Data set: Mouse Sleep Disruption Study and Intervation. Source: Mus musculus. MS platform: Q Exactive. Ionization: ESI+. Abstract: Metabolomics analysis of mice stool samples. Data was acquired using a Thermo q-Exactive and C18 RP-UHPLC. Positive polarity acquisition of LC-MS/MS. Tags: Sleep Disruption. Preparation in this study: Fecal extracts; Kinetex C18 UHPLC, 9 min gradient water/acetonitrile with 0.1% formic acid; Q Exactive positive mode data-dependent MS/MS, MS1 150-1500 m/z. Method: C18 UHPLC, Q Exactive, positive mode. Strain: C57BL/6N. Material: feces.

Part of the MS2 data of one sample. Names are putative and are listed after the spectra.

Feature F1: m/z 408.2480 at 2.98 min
70.0654 (100, C4H8N+), 72.0809 (6, C4H10N+), 81.0700 (5, C6H9+), 86.0964 (24, C5H12N+), 100.0757 (8, C5H10NO+), 137.0595 (6, C8H9O2+), 162.0549 (14, C9H8NO2+), 168.1383 (54, C10H18NO+), 169.1417 (5), 190.0498 (5, C10H8NO3+), 196.1330 (64, C11H18NO2+), 197.1372 (7), 213.1237 (16, C10H17N2O3+), 213.1587 (7, C11H21N2O2+), 214.1640 (6), 263.0651 (6), 331.1281 (16), 361.1534 (6)
Feature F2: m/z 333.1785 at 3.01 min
70.0654 (7, C4H8N+), 95.0852 (3, C7H11+), 107.0491 (7, C7H7O+), 133.0648 (9, C9H9O+), 149.0597 (24, C9H9O2+), 150.0629 (4), 167.0700 (3, C9H11O3+), 180.1018 (4, C10H14NO2+), 209.1047 (13, C11H15NO3+•), 210.1121 (9, C11H16NO3+), 218.1156 (9, C11H17NNaO2+), 226.0732 (4), 229.0969 (3), 236.1256 (75, C11H19NNaO3+ (loss of C5H7NO)), 237.1290 (7), 241.0967 (21), 255.1124 (4), 283.1072 (27), 284.1108 (5), 301.1178 (7), 333.1778 (100, C16H26N2NaO4+ precursor)
Feature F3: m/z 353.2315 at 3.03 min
59.0496 (12, C3H7O+), 81.0699 (19, C6H9+), 86.0964 (12), 93.0698 (10, C7H9+), 95.0854 (13, C7H11+), 107.0852 (10, C8H11+), 109.1012 (11, C8H13+), 119.0855 (10, C9H11+), 121.1011 (15, C9H13+), 123.1168 (24, C9H15+), 125.0960 (14, C8H13O+), 131.0701 (12, C6H11O3+), 133.1009 (10, C10H13+), 137.0594 (12, C8H9O2+), 139.1114 (9, C9H15O+), 145.0278 (23, C9H5O2+), 167.1068 (10, C10H15O2+), 177.0546 (100, C10H9O3+), 178.0577 (13), 307.2274 (9, C19H31O3+ (loss of CH2O2)), 335.2206 (21, C20H31O4+ (loss of H2O)), 353.2336 (11, C20H33O5+ precursor)
Feature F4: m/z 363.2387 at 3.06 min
79.0544 (35, C6H7+), 81.0701 (41, C6H9+), 93.0699 (40, C7H9+), 95.0854 (28, C7H11+), 107.0855 (41, C8H11+), 119.0856 (29, C9H11+), 121.1010 (71, C9H13+), 125.0961 (43, C8H13O+), 133.1010 (25, C10H13+), 135.1167 (98, C10H15+), 139.1118 (25, C9H15O+), 148.0757 (36), 166.0860 (40), 175.1116 (52, C12H15O+), 189.1119 (32, C9H17O4+), 195.1377 (67, C12H19O2+), 263.2012 (32, C17H27O2+), 273.1846 (90, C18H25O2+ (loss of H10O5)), 291.1950 (100, C18H27O3+ (loss of H8O4)), 301.1533 (25), 309.2059 (53, C18H29O4+ (loss of 3 H2O)), 319.1643 (28)
Feature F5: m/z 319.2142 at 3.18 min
67.0546 (39, C5H7+), 81.0701 (77, C6H9+), 95.0856 (100, C7H11+), 107.0857 (40, C8H11+), 109.1013 (56, C8H13+), 119.0854 (28, C9H11+), 121.1013 (51, C9H13+), 123.1167 (28, C9H15+), 131.0856 (27, C10H11+), 133.1012 (36, C10H13+), 135.1169 (34, C10H15+), 139.0754 (38, C8H11O2+), 145.1016 (40, C11H13+), 149.0963 (29, C10H13O+), 163.1484 (44, C12H19+), 166.0862 (30), 187.1482 (29, C14H19+), 201.1636 (55, C15H21+), 219.1736 (39, C15H23O+), 237.1847 (58, C15H25O2+ (loss of CH6O4)), 247.1691 (67, C16H23O2+ (loss of H8O4)), 265.1790 (46, C16H25O3+ (loss of 3 H2O))
Feature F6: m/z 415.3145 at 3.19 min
69.0702 (10, C5H9+), 70.0654 (47, C4H8N+), 72.0810 (100, C4H10N+), 81.0700 (35, C6H9+), 84.0809 (17, C5H10N+), 86.0965 (16, C5H12N+), 93.0698 (17, C7H9+), 95.0855 (24, C7H11+), 107.0855 (10, C8H11+), 133.1007 (11, C10H13+), 145.0649 (18, C10H9O+), 239.1757 (17, C13H23N2O2+), 240.1598 (31, C13H22NO3+), 255.1740 (26), 257.1850 (50, C13H25N2O3+), 317.2093 (10), 343.2749 (17, C22H35N2O+ (loss of H8O4)), 361.2852 (26, C22H37N2O2+ (loss of 3 H2O)), 379.2964 (37, C22H39N2O3+ (loss of 2 H2O)), 397.2587 (10), 397.3056 (43, C22H41N2O4+ (loss of H2O)), 415.3174 (53, C22H43N2O5+ precursor)
Feature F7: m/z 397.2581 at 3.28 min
59.0496 (72, C3H7O+), 103.0753 (12, C5H11O2+), 117.0909 (13, C6H13O2+), 131.0702 (100, C6H11O3+), 175.1327 (4, C9H19O3+), 189.1120 (4, C9H17O4+), 381.2474 (4), 397.2565 (45, C22H37O6+ precursor)
Feature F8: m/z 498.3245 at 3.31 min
59.0495 (15, C3H7O+), 70.0654 (12, C4H8N+), 86.0965 (11, C5H12N+), 89.0598 (19), 90.0369 (9, C3H8NS+), 108.0477 (100, C3H10NOS+), 131.0703 (19, C6H11O3+), 140.0682 (8), 148.0761 (7, C9H10NO+), 162.0544 (7, C9H8NO2+), 166.0859 (12, C9H12NO2+), 337.2515 (11, C24H33O+), 380.2946 (10, C26H38NO+), 398.3057 (37), 399.3087 (15), 416.3158 (16, C26H42NO3+ (loss of CH6O2S)), 434.3261 (42, C26H44NO4+ (loss of CH4OS)), 435.3283 (14), 444.2925 (9, C27H42NO2S+ (loss of 3 H2O)), 462.3037 (30, C27H44NO3S+ (loss of 2 H2O)), 463.3065 (9), 498.3237 (11, C27H48NO5S+ precursor)

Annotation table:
F1 (408.2480): Likely formula C21H33N3O5 ([M+H]+, ion C21H34N3O5+).
Candidates for C21H33N3O5 [M+H]+, with the chance of each: CC(C)CCC(=O)N1CCCC1C(=O)N1CCCC1C(=O)N1CCCC1C(=O)O (in silico): 0.20 | something else: 0.80
F2 (333.1785): Likely formula C16H26N2O4 ([M+Na]+, ion C16H26N2NaO4+).
F3 (353.2315): Level 4: C20H33O5+.
F4 (363.2387): Likely formula C18H34O7 ([M+H]+, ion C18H35O7+).
F5 (319.2142): Likely formula C16H30O6 ([M+H]+, ion C16H31O6+). Likely class: Fatty Acyls.
Candidates for C16H30O6 [M+H]+, with the chance of each: 7,8-dihydroxyhexadecanedioic acid, O=C(O)CCCCCCCC(O)C(O)CCCCCC(=O)O: 0.23 | something else: 0.77
F6 (415.3145): Likely formula C22H42N2O5 ([M+H]+, ion C22H43N2O5+).
F7 (397.2581): Ion C22H37O6+; neutral C22H36O6, RDBE 5; structure open.
F8 (498.3245): Likely formula C27H47NO5S ([M+H]+, ion C27H48NO5S+). Likely class: Steroids and steroid derivatives.
Candidates for C27H47NO5S [M+H]+, with the chance of each: CC(CCC(=O)NCCS(C)=O)C1CCC2C3C(O)CC4CC(O)CCC4(C)C3CC(O)C12C: 0.17 | CC(CCC(=O)NCCS(C)=O)C1CCC2C3C(O)C(O)C4CC(O)CCC4(C)C3CCC12C (in silico): 0.12 | something else: 0.71
